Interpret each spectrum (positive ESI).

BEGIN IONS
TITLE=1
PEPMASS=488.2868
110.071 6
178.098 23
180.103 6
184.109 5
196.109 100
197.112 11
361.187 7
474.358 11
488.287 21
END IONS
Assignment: No confident match or formula. Retention time: 3.5 min.

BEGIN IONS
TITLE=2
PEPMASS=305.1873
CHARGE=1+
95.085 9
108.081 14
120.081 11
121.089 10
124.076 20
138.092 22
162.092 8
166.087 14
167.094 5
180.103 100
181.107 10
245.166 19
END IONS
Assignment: Ion formula C17H25N2O3+; adduct and structure open. Estimated probability 0.98. Retention time: 3.3 min.
Peak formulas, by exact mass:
245.166: C15H21N2O+ (C2H4O2 lost)
180.103: C10H14NO2+ (C7H11NO lost)
166.087: C9H12NO2+ (C8H13NO lost)
162.092: C10H12NO+ (C7H13NO2 lost)
138.092: C8H12NO+ (C9H13NO2 lost)
124.076: C7H10NO+ (C10H15NO2 lost)
120.081: C8H10N+ (C9H15NO3 lost)
108.081: C7H10N+ (C10H15NO3 lost)
95.085: C7H11+

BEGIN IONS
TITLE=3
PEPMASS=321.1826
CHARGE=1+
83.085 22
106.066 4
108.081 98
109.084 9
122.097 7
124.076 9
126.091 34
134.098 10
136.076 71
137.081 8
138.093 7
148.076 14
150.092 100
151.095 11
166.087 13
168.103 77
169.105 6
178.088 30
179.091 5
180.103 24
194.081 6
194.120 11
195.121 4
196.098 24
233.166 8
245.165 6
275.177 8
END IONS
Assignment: Likely formula C17H24N2O4 ([M+H]+, ion C17H25N2O4+). Estimated probability 0.91. Retention time: 3.5 min.
Peak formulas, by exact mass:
275.177: C16H23N2O2+ (CH2O2 lost)
245.165: C15H21N2O+ (C2H4O3 lost)
233.166: C14H21N2O+ (C3H4O3 lost)
196.098: C10H14NO3+ (C7H11NO lost)
194.120: C11H16NO2+ (C6H9NO2 lost)
194.081: C10H12NO3+ (C7H13NO lost)
180.103: C10H14NO2+ (C7H11NO2 lost)
178.088: C10H12NO2+ (C7H13NO2 lost)
168.103: C9H14NO2+ (C8H11NO2 lost)
166.087: C9H12NO2+ (C8H13NO2 lost)
150.092: C9H12NO+ (C8H13NO3 lost)
148.076: C9H10NO+ (C8H15NO3 lost)
138.093: C8H12NO+ (C9H13NO3 lost)
136.076: C8H10NO+ (C9H15NO3 lost)
134.098: C9H12N+ (C8H13NO4 lost)
126.091: C7H12NO+ (C10H13NO3 lost)
124.076: C7H10NO+ (C10H15NO3 lost)
122.097: C8H12N+ (C9H13NO4 lost)
108.081: C7H10N+
106.066: C7H8N+
83.085: C6H11+

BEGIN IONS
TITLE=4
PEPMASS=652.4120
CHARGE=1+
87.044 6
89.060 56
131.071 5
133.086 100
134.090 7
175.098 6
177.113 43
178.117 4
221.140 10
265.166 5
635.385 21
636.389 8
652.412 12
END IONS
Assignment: Level 3: C28H58O15 | [M+NH4]+ | HO-PEG14-OH or isomer | OCCOCCOCCOCCOCCOCCOCCOCCOCCOCCOCCOCCOCCOCCO. Retention time: 3.1 min.
Peak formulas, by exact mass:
652.412: C28H62NO15+ (precursor)
635.385: C28H59O15+ (NH3 lost)
221.140: C10H21O5+
177.113: C8H17O4+
175.098: C8H15O4+
133.086: C6H13O3+
131.071: C6H11O3+
89.060: C4H9O2+
87.044: C4H7O2+

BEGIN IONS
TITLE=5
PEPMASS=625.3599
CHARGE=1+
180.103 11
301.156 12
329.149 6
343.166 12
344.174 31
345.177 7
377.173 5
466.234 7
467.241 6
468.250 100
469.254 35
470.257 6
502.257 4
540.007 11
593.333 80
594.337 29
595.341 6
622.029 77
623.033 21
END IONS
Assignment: Likely formula C34H48N4O7 ([M+H]+, ion C34H49N4O7+). Class: Tetrapyrroles and derivatives. Estimated probability 0.94. Retention time: 3.7 min.
Peak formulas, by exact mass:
593.333: C33H45N4O6+ (CH4O lost)
468.250: C26H34N3O5+ (C8H15NO2 lost)
467.241: C28H35O6+ (C6H14N4O lost)
466.234: C26H32N3O5+ (C8H17NO2 lost)
343.166: C19H23N2O4+
301.156: C17H21N2O3+
180.103: C10H14NO2+

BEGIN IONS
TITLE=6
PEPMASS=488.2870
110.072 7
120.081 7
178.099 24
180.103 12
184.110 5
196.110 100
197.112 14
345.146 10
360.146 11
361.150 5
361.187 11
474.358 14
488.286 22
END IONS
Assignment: Not annotated. Retention time: 3.5 min.

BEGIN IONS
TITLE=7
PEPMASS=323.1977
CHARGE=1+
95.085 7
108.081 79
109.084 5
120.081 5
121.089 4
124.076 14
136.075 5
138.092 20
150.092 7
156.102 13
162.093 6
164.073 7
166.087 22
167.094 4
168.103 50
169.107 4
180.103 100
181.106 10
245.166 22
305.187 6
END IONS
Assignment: Ion formula probably C17H27N2O4+. Estimated probability 0.64. Retention time: 3.3 min.
Peak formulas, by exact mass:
305.187: C17H25N2O3+ (H2O lost)
245.166: C15H21N2O+ (C2H6O3 lost)
180.103: C10H14NO2+ (C7H13NO2 lost)
168.103: C9H14NO2+ (C8H13NO2 lost)
166.087: C9H12NO2+ (C8H15NO2 lost)
162.093: C10H12NO+ (C7H15NO3 lost)
156.102: C8H14NO2+ (C9H13NO2 lost)
150.092: C9H12NO+ (C8H15NO3 lost)
138.092: C8H12NO+ (C9H15NO3 lost)
136.075: C8H10NO+ (C9H17NO3 lost)
124.076: C7H10NO+ (C10H17NO3 lost)
120.081: C8H10N+
108.081: C7H10N+
95.085: C7H11+

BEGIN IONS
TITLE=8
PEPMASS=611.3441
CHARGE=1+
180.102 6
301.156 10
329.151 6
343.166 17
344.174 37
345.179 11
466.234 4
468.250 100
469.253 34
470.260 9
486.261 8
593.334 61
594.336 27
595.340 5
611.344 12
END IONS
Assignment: Likely formula C33H46N4O7 ([M+H]+, ion C33H47N4O7+). Estimated probability 0.99. Retention time: 3.5 min.
Peak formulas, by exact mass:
611.344: C33H47N4O7+ (precursor)
593.334: C33H45N4O6+ (H2O lost)
486.261: C26H36N3O6+ (C7H11NO lost)
468.250: C26H34N3O5+ (C7H13NO2 lost)
466.234: C26H32N3O5+ (C7H15NO2 lost)
343.166: C19H23N2O4+
329.151: C18H21N2O4+
301.156: C17H21N2O3+
180.102: C10H14NO2+
Candidates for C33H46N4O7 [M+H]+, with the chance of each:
CCC1C(C=C2NC(Cc3[nH]c(CC4NC(=O)C(C(C)O)=C4C)c(C)c3CCC(=O)O)=C(CCC(=O)O)C2C)NC(=O)C1C 0.06
CC=C1C(O)NC(Cc2[nH]c(C=c3[nH]c(=C(O)C4NC(=O)C(C)C4CC)c(C)c3CCC(=O)O)c(CCC(=O)O)c2C)C1C 0.06
other 0.88

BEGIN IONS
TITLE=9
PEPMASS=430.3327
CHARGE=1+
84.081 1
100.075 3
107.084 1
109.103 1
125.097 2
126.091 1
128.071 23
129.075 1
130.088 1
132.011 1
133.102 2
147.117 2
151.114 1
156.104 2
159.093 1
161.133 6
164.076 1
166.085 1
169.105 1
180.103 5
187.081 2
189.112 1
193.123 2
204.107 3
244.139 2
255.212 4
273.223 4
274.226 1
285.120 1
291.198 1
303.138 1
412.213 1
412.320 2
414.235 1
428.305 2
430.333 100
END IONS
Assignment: Ion formula C27H44NO3+; adduct and structure open. Estimated probability 0.92. Retention time: 3.7 min.
Peak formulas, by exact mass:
430.333: C27H44NO3+ (precursor)
412.320: C27H42NO2+ (H2O lost)
291.198: C18H27O3+ (C9H17N lost)
273.223: C19H29O+ (C8H15NO2 lost)
255.212: C19H27+ (C8H17NO3 lost)
193.123: C12H17O2+
180.103: C10H14NO2+
161.133: C12H17+
156.104: C8H14NO2+
147.117: C11H15+
133.102: C10H13+
130.088: C6H12NO2+
128.071: C6H10NO2+
126.091: C7H12NO+
125.097: C8H13O+
100.075: C5H10NO+
84.081: C5H10N+

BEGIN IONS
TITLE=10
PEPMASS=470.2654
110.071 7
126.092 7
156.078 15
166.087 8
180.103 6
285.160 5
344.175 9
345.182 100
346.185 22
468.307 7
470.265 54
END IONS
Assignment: Unknown. Retention time: 3.5 min.

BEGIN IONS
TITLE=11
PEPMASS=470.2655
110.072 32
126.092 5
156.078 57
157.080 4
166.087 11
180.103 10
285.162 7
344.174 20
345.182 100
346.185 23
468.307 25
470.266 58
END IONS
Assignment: No confident match or formula. Retention time: 3.5 min.

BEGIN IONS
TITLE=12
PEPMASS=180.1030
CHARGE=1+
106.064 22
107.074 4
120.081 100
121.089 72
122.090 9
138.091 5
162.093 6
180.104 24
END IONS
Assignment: Ion formula C10H14NO2+; adduct and structure open. Class: Pyridines and derivatives. Estimated probability 1.00. Retention time: 3.8 min.
Peak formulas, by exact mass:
180.104: C10H14NO2+ (precursor)
162.093: C10H12NO+ (H2O lost)
138.091: C8H12NO+ (C2H2O lost)
120.081: C8H10N+ (C2H4O2 lost)
106.064: C7H8N+ (C3H6O2 lost)

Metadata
Organism or sample type: Homo sapiens
Mass spectrometer: maXis
Method: positive polarity, maXis Q-TOF
Material: homogenized human fecal material
Title: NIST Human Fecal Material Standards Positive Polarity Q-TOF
